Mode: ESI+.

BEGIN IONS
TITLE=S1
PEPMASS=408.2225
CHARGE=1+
187.096 999 C9H15O4+
155.070 268
111.044 202 C6H7O2+
161.081 143 C7H13O4+
115.076 122 C6H11O2+
143.070 118 C7H11O3+
188.100 118
129.055 93 C6H9O3+
249.133 56 C11H21O6+
217.107 54 C10H17O5+
END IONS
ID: Likely formula C18H30O9 ([M+NH4]+, ion C18H34NO9+). Class: Carboxylic acids and derivatives. Eluted at 4.6 min.
Structure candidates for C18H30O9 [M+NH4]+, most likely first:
  COC(=O)CCCCC(=O)OCCOCCOC(=O)CCCCC(=O)OC (in silico) 0.16
  CCCC(C(=O)OC)C(=O)OCCOCCOC(=O)C(CCC)C(=O)OC 0.05
  COC(=O)C(C(=O)OCCOCCOC(=O)C(C(=O)OC)C(C)C)C(C)C 0.05
  something else 0.74

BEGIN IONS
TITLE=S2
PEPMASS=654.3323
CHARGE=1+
155.070 999
187.096 540 C9H15O4+
217.107 332 C10H17O5+
111.044 280 C6H7O2+
389.180 260 C18H29O9+
173.081 260 C8H13O4+
161.081 124 C7H13O4+
403.195 112 C19H31O9+
129.055 104 C6H9O3+
261.133 102 C12H21O6+
END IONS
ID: Likely formula C29H48O15 ([M+NH4]+, ion C29H52NO15+). Eluted at 4.7 min.
Structure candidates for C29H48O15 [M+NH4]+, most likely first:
  COC(=O)CCCCC(=O)OCCOCCOC(=O)CCCCC(=O)OCCOCCOC(=O)CCCCC(=O)OCCO (in silico) 0.12
  something else 0.88

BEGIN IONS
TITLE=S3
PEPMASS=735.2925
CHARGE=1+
735.293 999 C35H40FN8O9+ precursor
155.070 337
114.091 296 C6H12NO+
303.052 282
377.089 232
158.117 196 C8H16NO2+
271.026 148
149.073 137
179.000 133
103.076 131 C5H11O2+
END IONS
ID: C35H40FN8O9+ fits the precursor and fragments; [M+H]+ of C35H39FN8O9. Structure not assigned. Eluted at 4.7 min.

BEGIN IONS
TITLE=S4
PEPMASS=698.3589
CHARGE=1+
155.070 999
187.096 438 C9H15O4+
111.044 374 C6H7O2+
217.107 340 C10H17O5+
433.206 304 C20H33O10+
173.081 236 C8H13O4+
143.070 167 C7H11O3+
115.075 118 C6H11O2+
403.196 100 C19H31O9+
261.133 87 C12H21O6+
END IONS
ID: Likely formula C31H52O16 ([M+NH4]+, ion C31H56NO16+). Eluted at 4.7 min.

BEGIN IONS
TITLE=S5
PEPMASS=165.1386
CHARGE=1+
134.096 999 C9H12N+ (CH5N lost)
165.138 746 C10H17N2+ precursor
83.061 439 C4H7N2+ (C6H10 lost)
148.112 436 C10H14N+ (NH3 lost)
83.086 130 C6H11+ (C4H6N2 lost)
135.100 121
106.065 85 C7H8N+ (C3H9N lost)
120.081 79 C8H10N+ (C2H7N lost)
149.115 58
136.112 49 C9H14N+ (CH3N lost)
END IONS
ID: Likely formula C10H16N2 ([M+H]+, ion C10H17N2+). Eluted at 4.7 min.
Structure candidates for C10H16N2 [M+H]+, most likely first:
  CNC=C(C#N)C1CCCCC1 (in silico) 0.06
  3-cyclohexyl-2-(methylamino)prop-2-enenitrile, CNC(C#N)=CC1CCCCC1 0.04
  something else 0.90

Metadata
Organism: Homo sapiens
Mass spectrometer: Q Exactive
Preparation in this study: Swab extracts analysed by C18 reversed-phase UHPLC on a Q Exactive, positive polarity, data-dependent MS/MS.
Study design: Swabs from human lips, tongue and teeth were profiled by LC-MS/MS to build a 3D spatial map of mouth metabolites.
Material: mouth swab
Method: C18 RP-UHPLC, Q Exactive, positive mode
Project: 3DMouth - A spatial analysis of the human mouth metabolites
